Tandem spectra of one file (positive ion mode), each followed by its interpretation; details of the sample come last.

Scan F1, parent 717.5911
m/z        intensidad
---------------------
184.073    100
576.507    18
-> Lipid: SM 35:1;O2 (C40H81N2O6P, [M+H]+).
Peaks:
184.073: C5H15NO4P+

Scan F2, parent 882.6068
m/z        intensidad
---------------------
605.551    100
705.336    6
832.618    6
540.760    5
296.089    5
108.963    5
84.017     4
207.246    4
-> [M+NH4]+ of PI 36:1, C45H85O13P (rule-based lipid annotation).
Peaks:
296.089: C10H19NO7P+
605.551: C39H73O4+

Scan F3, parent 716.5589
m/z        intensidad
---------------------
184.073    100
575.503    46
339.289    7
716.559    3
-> ether phosphatidylcholine; PC O-32:2; C40H78NO7P; [M+H]+. Only the total of carbons and double bonds is known.
Peaks:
184.073: C5H15NO4P+
339.289: C21H39O3+
575.503: C37H67O4+
716.559: C40H79NO7P+ (precursor)

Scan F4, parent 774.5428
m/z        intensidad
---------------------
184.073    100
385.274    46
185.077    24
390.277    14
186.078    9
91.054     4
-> Ion formula C45H77NO7P+; adduct and structure open. Likely class: Glycerophospholipids.
Peaks:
184.073: C5H15NO4P+
385.274: C25H37O3+
390.277: C20H41NO4P+

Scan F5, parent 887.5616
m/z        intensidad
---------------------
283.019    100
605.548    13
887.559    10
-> Likely formula C45H85O13P ([M+Na]+, ion C45H85NaO13P+). Likely class: Glycerophospholipids.
Peaks:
283.019: C6H13NaO9P+
605.548: C37H74NaO4+
887.559: C45H85NaO13P+ (precursor)

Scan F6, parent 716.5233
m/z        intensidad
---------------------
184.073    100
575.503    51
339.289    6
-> Ion formula C39H75NO8P+; adduct and structure open. Likely class: Glycerophospholipids.
Peaks:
184.073: C5H15NO4P+
339.289: C21H39O3+
575.503: C37H67O4+

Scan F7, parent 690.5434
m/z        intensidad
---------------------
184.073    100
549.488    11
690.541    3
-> Likely formula C38H76NO7P ([M+H]+, ion C38H77NO7P+). Likely class: Glycerophospholipids.
Peaks:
184.073: C5H15NO4P+
549.488: C35H65O4+
690.541: C38H77NO7P+ (precursor)

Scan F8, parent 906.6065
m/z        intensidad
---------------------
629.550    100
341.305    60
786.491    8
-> [M+NH4]+ of PI 38:3, C47H85O13P (rule-based lipid annotation).
Peaks:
341.305: C21H41O3+
629.550: C41H73O4+

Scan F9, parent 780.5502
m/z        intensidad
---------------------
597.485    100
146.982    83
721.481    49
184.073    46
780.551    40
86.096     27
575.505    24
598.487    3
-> Likely formula C42H80NO8P ([M+Na]+, ion C42H80NNaO8P+). Likely class: Glycerophospholipids.
Peaks:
86.096: C5H12N+
146.982: C2H5NaO4P+
575.505: C37H67O4+
721.481: C39H71NaO8P+ loss of C3H9N
780.551: C42H80NNaO8P+ (precursor)

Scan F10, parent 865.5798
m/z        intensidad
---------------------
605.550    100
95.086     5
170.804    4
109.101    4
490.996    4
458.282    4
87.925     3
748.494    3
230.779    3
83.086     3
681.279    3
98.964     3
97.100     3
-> Lipid PI 36:1 (C45H85O13P, [M+H]+); chains and positions are not fixed.
Peaks:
95.086: C7H11+
109.101: C8H13+
605.550: C39H73O4+

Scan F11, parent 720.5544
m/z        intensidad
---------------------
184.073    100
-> Ion formula C39H79NO8P+; adduct and structure open. Likely class: Glycerophospholipids.
Peaks:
184.073: C5H15NO4P+

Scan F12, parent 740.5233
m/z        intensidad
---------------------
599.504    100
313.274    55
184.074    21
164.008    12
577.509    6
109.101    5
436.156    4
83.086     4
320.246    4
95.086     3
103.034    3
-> Ion formula C41H75NO8P+; adduct and structure open. Likely class: Glycerophospholipids.
Peaks:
109.101: C8H13+
184.074: C5H15NO4P+
313.274: C19H37O3+
599.504: C39H67O4+

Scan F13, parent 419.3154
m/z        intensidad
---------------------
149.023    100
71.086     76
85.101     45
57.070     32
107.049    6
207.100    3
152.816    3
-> Formula only (level 4): ion C26H43O4+; adduct uncertain.
Peaks:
57.070: C4H9+
71.086: C5H11+
85.101: C6H13+
107.049: C7H7O+
149.023: C8H5O3+

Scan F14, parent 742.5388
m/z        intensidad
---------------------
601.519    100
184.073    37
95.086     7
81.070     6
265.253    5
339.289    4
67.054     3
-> Ion formula C41H77NO8P+; adduct and structure open. Likely class: Glycerophospholipids.
Peaks:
81.070: C6H9+
95.086: C7H11+
184.073: C5H15NO4P+
265.253: C18H33O+
339.289: C21H39O3+
601.519: C39H69O4+

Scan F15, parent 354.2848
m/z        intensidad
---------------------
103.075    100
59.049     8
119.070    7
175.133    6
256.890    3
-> Likely formula C17H36O6 ([M+NH4]+, ion C17H40NO6+). Likely class: Organooxygen compounds.
Possible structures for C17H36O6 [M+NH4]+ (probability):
CCCCOCCOCCOCOCCOCCOCCCC (42%)
none of these (58%)
Peaks:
59.049: C3H7O+
103.075: C5H11O2+
119.070: C5H11O3+
175.133: C9H19O3+

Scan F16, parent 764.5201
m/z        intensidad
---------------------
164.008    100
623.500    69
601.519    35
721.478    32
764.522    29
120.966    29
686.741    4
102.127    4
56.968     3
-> Likely formula C41H76NO8P ([M+Na]+, ion C41H76NNaO8P+). Likely class: Glycerophospholipids.
Peaks:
164.008: C2H8NNaO4P+
623.500: C39H68NaO4+
721.478: C39H71NaO8P+ loss of C2H5N
764.522: C41H76NNaO8P+ (precursor)

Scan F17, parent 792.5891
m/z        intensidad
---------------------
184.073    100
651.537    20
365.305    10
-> Level 3: PC O-38:6 | C46H82NO7P | [M+H]+.
Peaks:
184.073: C5H15NO4P+
365.305: C23H41O3+
651.537: C43H71O4+

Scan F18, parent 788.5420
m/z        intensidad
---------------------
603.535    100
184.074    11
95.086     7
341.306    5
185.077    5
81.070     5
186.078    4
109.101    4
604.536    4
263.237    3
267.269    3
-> Lipid: PS 36:2 (C42H78NO10P, [M+H]+). Only the total of carbons and double bonds is known.
Peaks:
81.070: C6H9+
95.086: C7H11+
109.101: C8H13+
341.306: C21H41O3+
603.535: C39H71O4+

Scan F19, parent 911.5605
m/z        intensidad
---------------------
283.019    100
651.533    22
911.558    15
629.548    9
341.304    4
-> Lipid PI 38:3 (C47H85O13P, [M+Na]+); chains and positions are not fixed.
Peaks:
283.019: C6H13NaO9P+
911.558: C47H85NaO13P+ (precursor)

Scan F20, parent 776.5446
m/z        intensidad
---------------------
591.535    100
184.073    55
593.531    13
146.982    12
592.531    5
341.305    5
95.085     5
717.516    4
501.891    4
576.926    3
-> Likely formula C41H78NO10P ([M+H]+, ion C41H79NO10P+). Likely class: Glycerophospholipids.
Peaks:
95.085: C7H11+
184.073: C5H15NO4P+
341.305: C21H41O3+
591.535: C38H71O4+
592.531: C37H70NO4+

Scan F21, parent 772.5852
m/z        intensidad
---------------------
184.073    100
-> Likely formula C43H82NO8P ([M+H]+, ion C43H83NO8P+). Likely class: Glycerophospholipids.
Peaks:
184.073: C5H15NO4P+

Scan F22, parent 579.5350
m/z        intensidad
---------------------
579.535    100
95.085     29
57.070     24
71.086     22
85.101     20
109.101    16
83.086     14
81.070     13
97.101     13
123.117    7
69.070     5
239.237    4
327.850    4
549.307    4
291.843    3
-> Ion formula C37H71O4+; adduct and structure open. Likely class: Glycerolipids.
Peaks:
57.070: C4H9+
69.070: C5H9+
71.086: C5H11+
81.070: C6H9+
83.086: C6H11+
85.101: C6H13+
95.085: C7H11+
97.101: C7H13+
109.101: C8H13+
123.117: C9H15+
239.237: C16H31O+
579.535: C37H71O4+ (precursor)

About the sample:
Species: Homo sapiens
Instrument: Thermo Q Exactive Orbitrap
Strain: 22Rv1
Genotype: THEM6 knockout 2 (CRISPR)
Material: prostate cancer cells
Extract: butanol-methanol 1:1
Sample: condition: 22rv1_T6_KO2; chromatography: Reversed phase; Acquity CSH C18 (100 x 2.1mm, 1.7um)
Title: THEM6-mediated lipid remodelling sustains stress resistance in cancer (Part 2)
